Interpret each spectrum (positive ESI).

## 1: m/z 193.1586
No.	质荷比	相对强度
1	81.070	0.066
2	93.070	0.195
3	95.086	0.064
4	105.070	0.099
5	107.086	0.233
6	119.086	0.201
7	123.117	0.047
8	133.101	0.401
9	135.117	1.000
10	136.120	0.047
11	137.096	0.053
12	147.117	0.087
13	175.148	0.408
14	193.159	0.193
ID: Likely formula C13H20O ([M+H]+, ion C13H21O+). Observed at 3.5 min.
Annotated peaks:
81.070 C6H9+ (C7H12O lost)
93.070 C7H9+ (C6H12O lost)
95.086 C7H11+ (C6H10O lost)
105.070 C8H9+ (C5H12O lost)
107.086 C8H11+ (C5H10O lost)
119.086 C9H11+ (C4H10O lost)
123.117 C9H15+ (C4H6O lost)
135.117 C10H15+ (C3H6O lost)
137.096 C9H13O+ (C4H8 lost)
147.117 C11H15+ (C2H6O lost)
175.148 C13H19+ (H2O lost)
193.159 precursor
Ranked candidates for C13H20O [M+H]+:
Ionone, CC(=O)C=CC1C(C)=CCCC1(C)C: 10%
1-(3-methyl-6-prop-1-en-2-ylcyclohex-2-en-1-yl)propan-2-one, C=C(C)C1CCC(C)=CC1CC(C)=O: 5%
pseudoionone, CC(=O)C=CC=C(C)CCC=C(C)C: 4%
none of these: 81%

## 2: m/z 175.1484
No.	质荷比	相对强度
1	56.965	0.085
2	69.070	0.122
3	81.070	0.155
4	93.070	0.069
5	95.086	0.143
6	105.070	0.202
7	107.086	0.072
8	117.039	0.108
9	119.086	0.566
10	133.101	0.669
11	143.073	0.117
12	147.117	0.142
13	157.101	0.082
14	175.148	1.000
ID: Ion formula C13H19+; adduct and structure open. Observed at 3.5 min.
Annotated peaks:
69.070 C5H9+ (C8H10 lost)
81.070 C6H9+ (C7H10 lost)
93.070 C7H9+ (C6H10 lost)
95.086 C7H11+ (C6H8 lost)
105.070 C8H9+ (C5H10 lost)
107.086 C8H11+ (C5H8 lost)
119.086 C9H11+ (C4H8 lost)
147.117 C11H15+ (C2H4 lost)
175.148 precursor

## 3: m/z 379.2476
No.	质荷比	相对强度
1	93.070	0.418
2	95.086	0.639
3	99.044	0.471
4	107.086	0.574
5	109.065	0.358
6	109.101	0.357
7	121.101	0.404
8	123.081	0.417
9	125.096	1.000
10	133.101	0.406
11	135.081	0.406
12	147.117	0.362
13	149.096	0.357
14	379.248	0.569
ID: Ion formula C22H35O5+; adduct and structure open. Observed at 3.5 min.
Annotated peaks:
93.070 C7H9+
95.086 C7H11+
99.044 C5H7O2+
107.086 C8H11+
109.065 C7H9O+
109.101 C8H13+
135.081 C9H11O+
147.117 C11H15+
149.096 C10H13O+
379.248 precursor

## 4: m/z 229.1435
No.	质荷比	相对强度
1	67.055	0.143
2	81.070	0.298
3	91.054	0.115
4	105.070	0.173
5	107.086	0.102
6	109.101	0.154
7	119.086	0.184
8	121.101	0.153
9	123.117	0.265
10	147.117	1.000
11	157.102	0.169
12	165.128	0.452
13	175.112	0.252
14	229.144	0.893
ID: Lipid FA 12:2;O2 (C12H20O4, [M+H]+), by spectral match. Observed at 3.5 min.
Annotated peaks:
67.055 C5H7+ (C7H14O4 lost)
81.070 C6H9+ (C6H12O4 lost)
91.054 C7H7+ (C5H14O4 lost)
105.070 C8H9+ (C4H12O4 lost)
107.086 C8H11+ (C4H10O4 lost)
109.101 C8H13+ (C4H8O4 lost)
119.086 C9H11+ (C3H10O4 lost)
123.117 C9H15+ (C3H6O4 lost)
147.117 C11H15+ (CH6O4 lost)
157.102 C12H13+ (H8O4 lost)
165.128 C11H17O+ (CH2O2 + H2O lost)
175.112 C12H15O+ (3 H2O lost)
229.144 precursor

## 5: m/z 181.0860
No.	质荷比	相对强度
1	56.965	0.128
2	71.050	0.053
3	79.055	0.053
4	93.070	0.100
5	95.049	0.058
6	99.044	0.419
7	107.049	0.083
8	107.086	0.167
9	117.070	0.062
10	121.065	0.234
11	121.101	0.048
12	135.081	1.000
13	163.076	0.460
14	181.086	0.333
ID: Ion formula C10H13O3+; adduct and structure open. Observed at 3.5 min.
Annotated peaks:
71.050 C4H7O+ (C6H6O2 lost)
79.055 C6H7+ (C4H6O3 lost)
93.070 C7H9+ (C3H4O3 lost)
95.049 C6H7O+ (C4H6O2 lost)
99.044 C5H7O2+ (C5H6O lost)
107.049 C7H7O+ (C3H6O2 lost)
107.086 C8H11+ (C2H2O3 lost)
117.070 C9H9+ (CH2O2 + H2O lost)
121.065 C8H9O+ (C2H4O2 lost)
135.081 C9H11O+ (CH2O2 lost)
163.076 C10H11O2+ (H2O lost)
181.086 precursor

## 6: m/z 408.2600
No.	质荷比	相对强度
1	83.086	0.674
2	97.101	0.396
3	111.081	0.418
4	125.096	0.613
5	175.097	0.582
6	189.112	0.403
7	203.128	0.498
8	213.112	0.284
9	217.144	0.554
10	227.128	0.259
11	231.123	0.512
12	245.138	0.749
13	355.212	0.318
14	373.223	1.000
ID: Likely formula C19H34O8 ([M+NH4]+, ion C19H38NO8+). Observed at 3.5 min.
Annotated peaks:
83.086 C6H11+
97.101 C7H13+
111.081 C7H11O+
175.097 C8H15O4+
189.112 C9H17O4+
203.128 C10H19O4+
213.112 C11H17O4+ (C8H21NO4 lost)
217.144 C11H21O4+ (C8H17NO4 lost)
231.123 C11H19O5+ (C8H19NO3 lost)
245.138 C12H21O5+ (C7H17NO3 lost)
355.212 C19H31O6+ (2 H2O + NH3 lost)
373.223 C19H33O7+ (H2O + NH3 lost)

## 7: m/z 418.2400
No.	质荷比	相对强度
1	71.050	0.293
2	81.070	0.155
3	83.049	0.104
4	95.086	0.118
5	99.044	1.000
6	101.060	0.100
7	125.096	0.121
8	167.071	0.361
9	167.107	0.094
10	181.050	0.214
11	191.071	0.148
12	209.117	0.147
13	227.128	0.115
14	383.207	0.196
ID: Likely formula C20H32O8 ([M+NH4]+, ion C20H36NO8+). Observed at 3.6 min.
Annotated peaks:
71.050 C4H7O+
81.070 C6H9+
83.049 C5H7O+
95.086 C7H11+
99.044 C5H7O2+
101.060 C5H9O2+
167.071 C9H11O3+
167.107 C10H15O2+
181.050 C9H9O4+
191.071 C11H11O3+
209.117 C12H17O3+
227.128 C12H19O4+ (C8H17NO4 lost)
383.207 C20H31O7+ (H2O + NH3 lost)

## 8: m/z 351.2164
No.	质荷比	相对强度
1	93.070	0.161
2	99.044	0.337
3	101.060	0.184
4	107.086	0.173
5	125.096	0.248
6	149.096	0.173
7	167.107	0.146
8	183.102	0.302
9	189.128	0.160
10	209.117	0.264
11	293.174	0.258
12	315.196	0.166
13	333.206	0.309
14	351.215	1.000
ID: Ion formula C20H31O5+; adduct and structure open. Observed at 3.6 min.
Annotated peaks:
93.070 C7H9+
99.044 C5H7O2+
101.060 C5H9O2+
107.086 C8H11+
149.096 C10H13O+
167.107 C10H15O2+ (C10H16O3 lost)
183.102 C10H15O3+ (C10H16O2 lost)
189.128 C13H17O+ (C7H14O4 lost)
209.117 C12H17O3+ (C8H14O2 lost)
293.174 C17H25O4+ (C3H6O lost)
315.196 C20H27O3+ (2 H2O lost)
333.206 C20H29O4+ (H2O lost)
351.215 precursor

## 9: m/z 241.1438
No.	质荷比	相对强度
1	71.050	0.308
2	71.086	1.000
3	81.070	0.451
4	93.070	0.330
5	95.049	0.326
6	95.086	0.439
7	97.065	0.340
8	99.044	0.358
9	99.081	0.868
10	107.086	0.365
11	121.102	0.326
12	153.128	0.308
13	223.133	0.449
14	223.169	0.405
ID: Ion formula C13H21O4+; adduct and structure open. Observed at 3.6 min.
Annotated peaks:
71.050 C4H7O+ (C9H14O3 lost)
71.086 C5H11+ (C8H10O4 lost)
81.070 C6H9+ (C7H12O4 lost)
93.070 C7H9+ (C6H12O4 lost)
95.049 C6H7O+ (C7H14O3 lost)
95.086 C7H11+ (C6H10O4 lost)
97.065 C6H9O+ (C7H12O3 lost)
99.044 C5H7O2+ (C8H14O2 lost)
99.081 C6H11O+ (C7H10O3 lost)
107.086 C8H11+ (C5H10O4 lost)
153.128 C10H17O+ (C3H4O3 lost)
223.133 C13H19O3+ (H2O lost)

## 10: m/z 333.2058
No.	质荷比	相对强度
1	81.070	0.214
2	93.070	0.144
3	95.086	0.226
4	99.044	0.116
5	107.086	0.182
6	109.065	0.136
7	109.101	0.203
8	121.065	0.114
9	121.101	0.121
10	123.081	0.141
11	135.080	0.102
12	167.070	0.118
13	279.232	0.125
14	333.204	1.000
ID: Ion formula C20H29O4+; adduct and structure open. Observed at 3.6 min.
Annotated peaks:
81.070 C6H9+
93.070 C7H9+
95.086 C7H11+
99.044 C5H7O2+
107.086 C8H11+
109.065 C7H9O+
109.101 C8H13+
121.065 C8H9O+
135.080 C9H11O+ (C11H18O3 lost)
167.070 C9H11O3+ (C11H18O lost)
333.204 precursor

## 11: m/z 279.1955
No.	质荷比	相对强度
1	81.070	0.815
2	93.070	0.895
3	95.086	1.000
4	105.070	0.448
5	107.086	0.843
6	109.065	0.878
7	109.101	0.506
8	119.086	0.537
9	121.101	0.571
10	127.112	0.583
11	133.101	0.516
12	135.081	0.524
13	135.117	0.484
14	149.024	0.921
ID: Likely formula C17H26O3 ([M+H]+, ion C17H27O3+). Observed at 3.6 min.
Annotated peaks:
81.070 C6H9+ (C11H18O3 lost)
93.070 C7H9+ (C10H18O3 lost)
95.086 C7H11+ (C10H16O3 lost)
105.070 C8H9+ (C9H18O3 lost)
107.086 C8H11+ (C9H16O3 lost)
109.065 C7H9O+ (C10H18O2 lost)
109.101 C8H13+ (C9H14O3 lost)
119.086 C9H11+ (C8H16O3 lost)
127.112 C8H15O+ (C9H12O2 lost)
135.081 C9H11O+ (C8H16O2 lost)
135.117 C10H15+ (C7H12O3 lost)

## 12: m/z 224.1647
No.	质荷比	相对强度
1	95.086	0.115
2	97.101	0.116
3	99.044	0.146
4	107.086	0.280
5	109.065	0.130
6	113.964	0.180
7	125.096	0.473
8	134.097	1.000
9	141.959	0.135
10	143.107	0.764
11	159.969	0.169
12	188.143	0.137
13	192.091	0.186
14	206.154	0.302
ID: Ion formula C13H22NO2+; adduct and structure open. Observed at 3.7 min.
Annotated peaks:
95.086 C7H11+ (C6H11NO2 lost)
97.101 C7H13+ (C6H9NO2 lost)
99.044 C5H7O2+ (C8H15N lost)
107.086 C8H11+ (C5H11NO2 lost)
109.065 C7H9O+ (C6H13NO lost)
134.097 C9H12N+ (C4H10O2 lost)
143.107 C8H15O2+ (C5H7N lost)
188.143 C13H18N+ (2 H2O lost)
206.154 C13H20NO+ (H2O lost)

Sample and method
Source: Homo sapiens
Acquired on: Q Exactive
Study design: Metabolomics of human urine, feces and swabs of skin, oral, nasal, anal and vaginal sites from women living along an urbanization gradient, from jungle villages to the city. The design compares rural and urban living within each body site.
Extract: ethanol-water (9:1)
Method: C18 positive ESI, Q Exactive
Material: vagina
Clinical group: healthy
Data set: Amerindians UrbanizationGradient
